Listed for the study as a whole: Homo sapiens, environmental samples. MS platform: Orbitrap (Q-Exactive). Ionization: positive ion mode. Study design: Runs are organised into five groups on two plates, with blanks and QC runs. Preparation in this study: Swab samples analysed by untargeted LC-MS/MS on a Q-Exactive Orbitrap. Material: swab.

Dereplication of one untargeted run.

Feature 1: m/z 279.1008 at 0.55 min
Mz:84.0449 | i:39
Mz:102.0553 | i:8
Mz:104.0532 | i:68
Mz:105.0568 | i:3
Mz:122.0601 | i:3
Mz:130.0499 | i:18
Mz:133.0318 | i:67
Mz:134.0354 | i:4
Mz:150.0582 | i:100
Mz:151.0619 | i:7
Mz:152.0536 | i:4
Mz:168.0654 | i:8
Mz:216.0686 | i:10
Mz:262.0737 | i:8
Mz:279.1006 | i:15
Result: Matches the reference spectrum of gamma-Glutamylmethionine. Formula C10H18N2O5S, ion [M+H]+, structure C(CCSC)(NC(=O)CCC(N)C(=O)O)C(=O)O. Belongs to Organic acids and derivatives / Carboxylic acids and derivatives.
Peak assignments: m/z 84.0449 C4H6NO+ | m/z 102.0553 C4H8NO2+ (piece *CCC(N)C(=O)O) | m/z 104.0532 C4H10NS+ | m/z 122.0601 C7H8NO+ | m/z 130.0499 C5H8NO3+ (piece *C(=O)CCC(N)C(=O)O) | m/z 133.0318 C5H9O2S+ (piece *C(CCSC)C(=O)O) | m/z 150.0582 C5H12NO2S+ (piece *NC(CCSC)C(=O)O) | m/z 168.0654 C8H10NO3+ | m/z 216.0686 C9H14NO3S+ | m/z 262.0737 C10H16NO5S+ | m/z 279.1006 C10H19N2O5S+ (precursor)

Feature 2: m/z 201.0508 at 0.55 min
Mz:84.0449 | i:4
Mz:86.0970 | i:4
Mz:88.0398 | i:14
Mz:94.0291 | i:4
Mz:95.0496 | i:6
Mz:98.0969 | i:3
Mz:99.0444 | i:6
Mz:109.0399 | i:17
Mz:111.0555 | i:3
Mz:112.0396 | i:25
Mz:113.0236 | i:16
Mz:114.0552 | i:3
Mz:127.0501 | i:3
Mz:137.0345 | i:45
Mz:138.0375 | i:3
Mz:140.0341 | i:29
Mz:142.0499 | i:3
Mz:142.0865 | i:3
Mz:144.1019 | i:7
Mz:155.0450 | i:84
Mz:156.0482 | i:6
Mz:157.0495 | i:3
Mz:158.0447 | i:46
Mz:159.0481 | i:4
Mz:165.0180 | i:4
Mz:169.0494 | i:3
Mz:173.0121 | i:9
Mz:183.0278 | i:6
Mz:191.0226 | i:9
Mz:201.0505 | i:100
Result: Best ion formula, uncertain: C7H9N2O5+. (p = 0.83).
Peak assignments: m/z 84.0449 C4H6NO+ | m/z 88.0398 C3H6NO2+ | m/z 94.0291 C5H4NO+ | m/z 95.0496 C6H7O+ | m/z 99.0444 C5H7O2+ | m/z 109.0399 C5H5N2O+ | m/z 112.0396 C5H6NO2+ | m/z 113.0236 C5H5O3+ | m/z 137.0345 C6H5N2O2+ | m/z 140.0341 C6H6NO3+ | m/z 155.0450 C6H7N2O3+ | m/z 158.0447 C6H8NO4+ | m/z 201.0505 C7H9N2O5+ (precursor)

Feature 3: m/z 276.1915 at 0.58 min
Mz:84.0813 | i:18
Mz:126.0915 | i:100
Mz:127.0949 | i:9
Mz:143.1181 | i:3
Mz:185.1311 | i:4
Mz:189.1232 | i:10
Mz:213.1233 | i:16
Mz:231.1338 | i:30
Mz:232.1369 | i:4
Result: The ion is C12H26N3O4+. Likely class: Carboxylic acids and derivatives. (p = 1.00).
Peak assignments: m/z 84.0813 C5H10N+ | m/z 126.0915 C7H12NO+ | m/z 189.1232 C8H17N2O3+ | m/z 213.1233 C10H17N2O3+ | m/z 231.1338 C10H19N2O4+

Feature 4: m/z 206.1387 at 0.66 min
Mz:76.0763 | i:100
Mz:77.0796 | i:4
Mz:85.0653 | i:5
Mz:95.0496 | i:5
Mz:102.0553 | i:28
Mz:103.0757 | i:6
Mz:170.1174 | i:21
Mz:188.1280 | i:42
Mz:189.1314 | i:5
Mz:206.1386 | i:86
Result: [M+H]+ of Dexpanthenol (C9H19NO4); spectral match. CC(C)(CO)C(O)C(=O)NCCCO. Compound class: Lipids and lipid-like molecules > Fatty Acyls.
Peak assignments: m/z 76.0763 C3H10NO+ | m/z 85.0653 C5H9O+ | m/z 95.0496 C6H7O+ | m/z 102.0553 C4H8NO2+ (piece *C(=O)NCCCO) | m/z 103.0757 C5H11O2+ (piece *C(O)C(C)(C)CO) | m/z 170.1174 C9H16NO2+ | m/z 188.1280 C9H18NO3+ | m/z 206.1386 C9H20NO4+ (precursor)

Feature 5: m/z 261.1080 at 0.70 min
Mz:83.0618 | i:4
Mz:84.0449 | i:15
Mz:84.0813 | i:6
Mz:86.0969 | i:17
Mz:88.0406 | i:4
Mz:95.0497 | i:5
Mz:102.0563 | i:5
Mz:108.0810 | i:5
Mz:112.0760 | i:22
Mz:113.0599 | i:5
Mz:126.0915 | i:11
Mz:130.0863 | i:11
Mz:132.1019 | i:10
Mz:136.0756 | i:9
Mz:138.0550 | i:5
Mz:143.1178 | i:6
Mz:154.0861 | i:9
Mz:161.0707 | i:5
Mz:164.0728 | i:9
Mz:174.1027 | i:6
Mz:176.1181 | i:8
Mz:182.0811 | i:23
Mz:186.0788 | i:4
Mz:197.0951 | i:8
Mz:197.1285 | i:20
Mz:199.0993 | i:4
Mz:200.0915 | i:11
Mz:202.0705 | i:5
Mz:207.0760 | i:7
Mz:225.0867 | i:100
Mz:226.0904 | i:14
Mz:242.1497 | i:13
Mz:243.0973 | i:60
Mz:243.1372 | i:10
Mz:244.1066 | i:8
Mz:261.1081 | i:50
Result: The ion is C10H17N2O6+. (p = 0.99).
Peak assignments: m/z 84.0449 C4H6NO+ | m/z 84.0813 C5H10N+ | m/z 86.0969 C5H12N+ | m/z 95.0497 C6H7O+ | m/z 108.0810 C7H10N+ | m/z 112.0760 C6H10NO+ | m/z 113.0599 C6H9O2+ | m/z 126.0915 C7H12NO+ | m/z 130.0863 C6H12NO2+ | m/z 132.1019 C6H14NO2+ | m/z 136.0756 C8H10NO+ | m/z 138.0550 C7H8NO2+ | m/z 143.1178 C7H15N2O+ | m/z 154.0861 C8H12NO2+ | m/z 161.0707 C9H9N2O+ | m/z 182.0811 C9H12NO3+ | m/z 200.0915 C9H14NO4+ | m/z 202.0705 C8H12NO5+ | m/z 207.0760 C10H11N2O3+ | m/z 225.0867 C10H13N2O4+ | m/z 243.0973 C10H15N2O5+ | m/z 261.1081 C10H17N2O6+ (precursor)

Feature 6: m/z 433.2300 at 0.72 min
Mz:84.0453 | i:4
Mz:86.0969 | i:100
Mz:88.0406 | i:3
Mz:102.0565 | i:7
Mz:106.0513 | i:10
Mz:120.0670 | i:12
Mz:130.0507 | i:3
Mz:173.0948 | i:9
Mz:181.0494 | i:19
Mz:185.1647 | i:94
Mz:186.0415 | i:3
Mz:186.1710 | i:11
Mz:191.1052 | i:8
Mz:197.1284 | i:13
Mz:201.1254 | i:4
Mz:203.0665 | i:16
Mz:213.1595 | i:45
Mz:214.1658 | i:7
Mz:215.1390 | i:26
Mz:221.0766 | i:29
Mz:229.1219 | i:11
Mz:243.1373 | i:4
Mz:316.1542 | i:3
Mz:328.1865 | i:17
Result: Likely formula C18H32N4O8 ([M+H]+, ion C18H33N4O8+). Likely class: Polypeptides. (p = 0.95).
Peak assignments: m/z 86.0969 C5H12N+ | m/z 181.0494 C9H9O4+ | m/z 185.1647 C10H21N2O+ | m/z 197.1284 C10H17N2O2+ | m/z 203.0665 C7H11N2O5+ | m/z 213.1595 C11H21N2O2+ | m/z 215.1390 C10H19N2O3+ | m/z 221.0766 C7H13N2O6+ | m/z 229.1219 C15H17O2+ | m/z 328.1865 C15H26N3O5+

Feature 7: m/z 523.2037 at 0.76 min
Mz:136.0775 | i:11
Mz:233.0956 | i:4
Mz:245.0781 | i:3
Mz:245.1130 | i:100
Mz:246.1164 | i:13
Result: The ion is C23H31N4O10+. Likely class: Polypeptides. (p = 0.99).
Peak assignments: m/z 233.0956 C17H13O+ | m/z 245.1130 C10H17N2O5+

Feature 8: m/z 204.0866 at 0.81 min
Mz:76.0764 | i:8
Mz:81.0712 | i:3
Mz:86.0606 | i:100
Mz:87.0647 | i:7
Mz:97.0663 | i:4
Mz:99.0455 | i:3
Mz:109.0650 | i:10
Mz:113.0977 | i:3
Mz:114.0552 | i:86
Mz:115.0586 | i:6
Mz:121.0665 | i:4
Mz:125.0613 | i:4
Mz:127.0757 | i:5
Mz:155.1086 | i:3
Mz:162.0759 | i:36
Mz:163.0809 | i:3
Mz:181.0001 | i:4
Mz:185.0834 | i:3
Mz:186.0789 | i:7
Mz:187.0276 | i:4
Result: Likely formula C8H13NO5 ([M+H]+, ion C8H14NO5+). Likely class: Carboxylic acids and derivatives. (p = 0.95).
Peak assignments: m/z 76.0764 C3H10NO+ | m/z 86.0606 C4H8NO+ | m/z 109.0650 C7H9O+ | m/z 114.0552 C5H8NO2+ | m/z 127.0757 C7H11O2+ | m/z 162.0759 C6H12NO4+
Possible structures for C8H13NO5 [M+H]+ (probability): 2-[(2R)-2-acetamidopropanoyl]oxypropanoic acid, CC(=O)NC(C)C(=O)OC(C)C(=O)O (in silico) 0.13 | acetyl (2S)-2-[[(2S)-2-hydroxypropanoyl]amino]propanoate, CC(=O)OC(=O)C(C)NC(=O)C(C)O 0.03 | something else 0.84

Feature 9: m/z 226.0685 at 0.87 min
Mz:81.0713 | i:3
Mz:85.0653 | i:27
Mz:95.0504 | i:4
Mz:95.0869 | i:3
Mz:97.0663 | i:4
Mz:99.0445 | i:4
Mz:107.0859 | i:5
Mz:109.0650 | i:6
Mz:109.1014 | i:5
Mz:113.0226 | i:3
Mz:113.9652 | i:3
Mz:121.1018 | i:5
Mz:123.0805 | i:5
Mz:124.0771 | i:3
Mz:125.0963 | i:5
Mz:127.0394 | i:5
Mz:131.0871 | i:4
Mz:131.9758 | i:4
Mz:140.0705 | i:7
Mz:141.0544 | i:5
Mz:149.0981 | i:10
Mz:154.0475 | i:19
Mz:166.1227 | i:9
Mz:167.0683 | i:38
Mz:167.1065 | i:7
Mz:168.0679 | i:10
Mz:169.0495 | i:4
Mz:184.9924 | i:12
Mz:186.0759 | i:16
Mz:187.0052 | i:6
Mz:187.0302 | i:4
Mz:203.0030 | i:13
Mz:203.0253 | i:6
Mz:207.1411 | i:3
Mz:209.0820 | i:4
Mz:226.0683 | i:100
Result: Likely formula C8H13NO5 ([M+Na]+, ion C8H13NNaO5+). Likely class: Carboxylic acids and derivatives. Another ion of the same compound would help confirm this. (p = 0.91).
Peak assignments: m/z 85.0653 C5H9O+ | m/z 99.0445 C5H7O2+ | m/z 109.0650 C7H9O+ | m/z 113.0226 C5H5O3+ | m/z 127.0394 C6H7O3+ | m/z 140.0705 C7H10NO2+ | m/z 141.0544 C7H9O3+ | m/z 154.0475 C5H9NNaO3+ | m/z 167.0683 C7H12NaO3+ | m/z 169.0495 C8H9O4+ | m/z 186.0759 C8H12NO4+ | m/z 226.0683 C8H13NNaO5+ (precursor)

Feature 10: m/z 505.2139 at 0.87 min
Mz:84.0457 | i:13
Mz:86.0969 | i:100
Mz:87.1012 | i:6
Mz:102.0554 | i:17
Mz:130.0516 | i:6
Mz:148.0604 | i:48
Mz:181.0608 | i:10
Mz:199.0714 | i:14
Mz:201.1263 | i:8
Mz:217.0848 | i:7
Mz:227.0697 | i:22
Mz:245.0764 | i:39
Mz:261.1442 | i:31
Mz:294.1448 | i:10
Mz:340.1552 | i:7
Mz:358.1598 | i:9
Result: Likely formula C20H32N4O11 ([M+H]+, ion C20H33N4O11+). Likely class: Polypeptides. (p = 0.97).
Peak assignments: m/z 86.0969 C5H12N+ | m/z 102.0554 C4H8NO2+ | m/z 148.0604 C5H10NO4+ | m/z 181.0608 C8H9N2O3+ | m/z 199.0714 C8H11N2O4+ | m/z 227.0697 C14H11O3+ | m/z 245.0764 C9H13N2O6+ | m/z 261.1442 C11H21N2O5+ | m/z 294.1448 C14H20N3O4+
Possible structures for C20H32N4O11 [M+H]+ (probability): CC(C)CC(NC(=O)C(CCC(=O)O)NC(=O)C(N)CC(=O)O)C(=O)NC(CCC(=O)O)C(=O)O (in silico) 0.16 | CCC(C)C(NC(=O)C(CCC(=O)O)NC(=O)C(N)CC(=O)O)C(=O)NC(CCC(=O)O)C(=O)O (in silico) 0.03 | something else 0.81

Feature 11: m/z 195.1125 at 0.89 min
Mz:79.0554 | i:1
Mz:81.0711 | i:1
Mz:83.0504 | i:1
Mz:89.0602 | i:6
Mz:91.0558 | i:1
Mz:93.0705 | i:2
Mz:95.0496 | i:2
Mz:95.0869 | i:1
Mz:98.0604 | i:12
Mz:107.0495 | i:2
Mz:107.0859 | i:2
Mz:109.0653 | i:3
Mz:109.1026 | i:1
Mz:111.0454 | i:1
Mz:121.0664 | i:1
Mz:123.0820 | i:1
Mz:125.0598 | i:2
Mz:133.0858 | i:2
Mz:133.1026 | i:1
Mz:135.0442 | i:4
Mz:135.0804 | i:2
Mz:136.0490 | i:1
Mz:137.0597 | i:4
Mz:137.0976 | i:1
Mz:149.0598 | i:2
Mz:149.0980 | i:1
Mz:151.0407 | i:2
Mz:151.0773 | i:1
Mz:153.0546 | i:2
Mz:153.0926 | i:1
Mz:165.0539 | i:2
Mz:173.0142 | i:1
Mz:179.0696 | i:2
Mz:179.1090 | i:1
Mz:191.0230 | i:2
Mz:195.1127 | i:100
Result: The ion is C10H15N2O2+. (p = 0.90).
Peak assignments: m/z 93.0705 C7H9+ | m/z 95.0496 C6H7O+ | m/z 98.0604 C5H8NO+ | m/z 107.0495 C7H7O+ | m/z 107.0859 C8H11+ | m/z 109.0653 C7H9O+ | m/z 125.0598 C7H9O2+ | m/z 135.0442 C8H7O2+ | m/z 137.0597 C8H9O2+ | m/z 149.0598 C9H9O2+ | m/z 195.1127 C10H15N2O2+ (precursor)

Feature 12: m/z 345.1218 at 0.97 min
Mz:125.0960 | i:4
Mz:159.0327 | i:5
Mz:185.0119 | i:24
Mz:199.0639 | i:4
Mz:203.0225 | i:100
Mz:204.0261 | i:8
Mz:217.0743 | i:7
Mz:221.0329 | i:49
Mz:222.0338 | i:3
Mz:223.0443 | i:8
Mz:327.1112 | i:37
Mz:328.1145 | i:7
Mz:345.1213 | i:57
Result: No annotation.
